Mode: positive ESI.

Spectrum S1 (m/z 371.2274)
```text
89.0602 = 100 <C4H9O2+>
133.0859 = 58 <C6H13O3+>
177.1121 = 15 <C8H17O4+>
371.2314 = 7 <precursor>
```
Octaethylene glycol, OCCOCCOCCOCCOCCOCCOCCOCCO; C16H34O9, [M+H]+. No standard was run. (p = 0.92). Retention time: 4.2 min.
Chance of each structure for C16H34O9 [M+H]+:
Octaethylene glycol, OCCOCCOCCOCCOCCOCCOCCOCCO (0.92)
other (0.08)

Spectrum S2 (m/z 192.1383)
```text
100.0760 = 6 <C5H10NO+ (loss of C7H8)>
119.0493 = 100 <C8H7O+ (loss of C4H11N)>
192.1380 = 97 <precursor>
```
Composition C12H18NO+; not identified further. (p = 1.00). Retention time: 4.3 min.

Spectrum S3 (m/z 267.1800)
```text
75.0448 = 7 <C3H7O2+>
87.0446 = 6 <C4H7O2+>
89.0602 = 100 <C4H9O2+>
103.0757 = 23 <C5H11O2+>
105.0702 = 6 <C8H9+>
121.0650 = 5 <C8H9O+>
133.0859 = 62 <C6H13O3+>
147.1015 = 8 <C7H15O3+>
161.0960 = 5
222.1119 = 8
235.1084 = 8
249.1282 = 14
249.1596 = 5
250.1072 = 11
```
Likely formula C12H26O6 ([M+H]+, ion C12H27O6+). (p = 0.96). Retention time: 4.3 min.

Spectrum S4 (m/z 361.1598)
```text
96.0448 = 6 <C5H6NO+>
98.0605 = 5 <C5H8NO+>
104.0709 = 5 <C4H10NO2+>
116.0708 = 9 <C5H10NO2+>
126.0551 = 16 <C6H8NO2+>
138.0550 = 100 <C7H8NO2+>
144.0655 = 26 <C6H10NO3+>
168.0655 = 20 <C8H10NO3+>
176.0917 = 14 <C7H14NO4+>
186.0761 = 11 <C8H12NO4+>
```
Best ion formula, uncertain: C15H25N2O8+. (p = 0.62). Retention time: 4.3 min.
Chance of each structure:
COC(=O)C(C)NC(=O)C(C)OC1C(O)C2COC(O2)C1NC(C)=O as [M+H]+ (in silico) (0.09)
COC(=O)C(C)NC(=O)C(C)OC1C(O)C(CO)OC(O)C1NC(C)=O as [M+H-H2O]+ (in silico) (0.04)
other (0.87)

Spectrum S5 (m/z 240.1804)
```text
103.0756 = 100 <C5H11O2+>
147.1014 = 20 <C7H15O3+ (loss of C3H11NO2)>
223.1537 = 14 <C10H23O5+ (loss of NH3)>
```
Tetraglyme, COCCOCCOCCOCCOC; C10H22O5, [M+NH4]+. No standard was run. Likely class: Organooxygen compounds. (p = 0.97). Retention time: 4.4 min.
Chance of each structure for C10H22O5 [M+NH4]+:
Tetraglyme, COCCOCCOCCOCCOC (0.97)
other (0.03)

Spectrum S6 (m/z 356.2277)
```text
89.0602 = 25 <C4H9O2+>
117.0548 = 100 <C5H9O3+>
133.0859 = 22 <C6H13O3+>
161.0808 = 11 <C7H13O4+>
177.1122 = 10 <C8H17O4+>
278.1031 = 11
311.1701 = 56 <C13H27O8+ (loss of C2H7N)>
321.0966 = 11
321.1336 = 16
324.1055 = 13
338.1247 = 21
339.1079 = 11
339.1450 = 16
356.2246 = 50 <precursor>
```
Likely formula C15H30O8 ([M+NH4]+, ion C15H34NO8+). (p = 0.94). Retention time: 4.4 min.

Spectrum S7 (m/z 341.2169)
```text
87.0446 = 7 <C4H7O2+>
89.0602 = 100 <C4H9O2+>
133.0859 = 53 <C6H13O3+>
147.1015 = 4 <C7H15O3+>
177.1121 = 12 <C8H17O4+>
277.1111 = 6
295.1257 = 6
305.1046 = 5
309.1064 = 6
309.1439 = 4
323.1197 = 8
323.1581 = 5
323.2516 = 15
341.2133 = 19
```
Likely formula C15H32O8 ([M+H]+, ion C15H33O8+). (p = 0.97). Retention time: 4.4 min.
Chance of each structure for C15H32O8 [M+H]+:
COCCOCCOCCOCCOCCOCCOCCO (0.14)
other (0.86)

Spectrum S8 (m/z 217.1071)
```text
83.0497 = 27 <C5H7O+>
97.0651 = 12 <C6H9O+>
101.0600 = 14 <C5H9O2+>
111.0442 = 100 <C6H7O2+>
115.0755 = 35 <C6H11O2+>
123.0805 = 7 <C8H11O+ (loss of C2H6O4)>
129.0546 = 76 <C6H9O3+ (loss of C4H8O2)>
143.0702 = 17 <C7H11O3+ (loss of C3H6O2)>
147.0650 = 6 <C6H11O4+ (loss of C4H6O)>
157.0859 = 5 <C8H13O3+ (loss of C2H4O2)>
161.0807 = 14 <C7H13O4+ (loss of C3H4O)>
217.1066 = 44 <precursor>
```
Composition C10H17O5+; not identified further. (p = 0.94). Retention time: 4.4 min.

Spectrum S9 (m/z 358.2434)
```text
87.0445 = 5 <C4H7O2+>
89.0601 = 100 <C4H9O2+>
103.0756 = 5 <C5H11O2+>
133.0858 = 70 <C6H13O3+>
147.1014 = 9 <C7H15O3+>
177.1120 = 20 <C8H17O4+>
191.1274 = 6 <C9H19O4+>
195.1225 = 5 <C8H19O5+>
239.1485 = 9 <C10H23O6+>
341.2165 = 28
```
Likely formula C15H32O8 ([M+NH4]+, ion C15H36NO8+). (p = 1.00). Retention time: 4.4 min.
Chance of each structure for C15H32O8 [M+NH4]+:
COCCOCCOCCOCCOCCOCCOCCO (0.30)
OCCCOCCOCCOCCOCCOCCOCCO (0.19)
CC(O)COCCOCCOCCOCCOCCOCCO (0.17)
CC(CO)OCCOCCOCCOCCOCCOCCO (in silico) (0.03)
other (0.31)

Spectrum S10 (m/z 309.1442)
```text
124.0758 = 9 <C7H10NO+>
147.1167 = 8 <C11H15+>
203.1049 = 8
218.1172 = 25 <C13H16NO2+ (loss of C2H5NO3)>
235.1072 = 8
246.1121 = 44 <C14H16NO3+ (loss of CH5NO2)>
249.1227 = 15
263.1362 = 8
274.1071 = 10 <C15H16NO4+ (loss of H2O + NH3)>
277.1181 = 36 <C14H17N2O4+ (loss of CH4O)>
291.1321 = 25
291.1696 = 11
292.1173 = 42
309.1440 = 100 <precursor>
```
Composition C15H21N2O5+; not identified further. (p = 0.99). Retention time: 4.4 min.

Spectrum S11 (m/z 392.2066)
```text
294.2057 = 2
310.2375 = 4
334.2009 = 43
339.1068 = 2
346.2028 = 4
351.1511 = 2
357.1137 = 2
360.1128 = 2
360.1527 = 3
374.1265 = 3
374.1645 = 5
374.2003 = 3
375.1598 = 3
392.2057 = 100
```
Not annotated. Retention time: 4.4 min.

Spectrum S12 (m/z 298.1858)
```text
87.0445 = 37 <C4H7O2+>
89.0602 = 23 <C4H9O2+>
99.0444 = 100 <C5H7O2+>
117.0548 = 16 <C5H9O3+>
131.0702 = 16 <C6H11O3+>
133.0858 = 11 <C6H13O3+>
161.0807 = 16 <C7H13O4+>
249.1329 = 16 <C11H21O6+ (loss of CH7NO)>
280.1185 = 4
281.1595 = 23 <C12H25O7+ (loss of NH3)>
```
Likely formula C12H24O7 ([M+NH4]+, ion C12H28NO7+). (p = 0.99). Retention time: 4.4 min.
Chance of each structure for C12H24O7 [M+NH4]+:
COC(=O)CCOCCOCCOCCOCCO (0.30)
COCCOC(=O)CCOCCOCCOCCO (in silico) (0.03)
other (0.67)

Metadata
Study organism: Microbiota
MS platform: Q Exactive
Sample metadata: material: coral reef dissolved organic matter; method: Q Exactive
Data set: 190325 TX CU18 MCSMAC MeOH H20 FA
Repository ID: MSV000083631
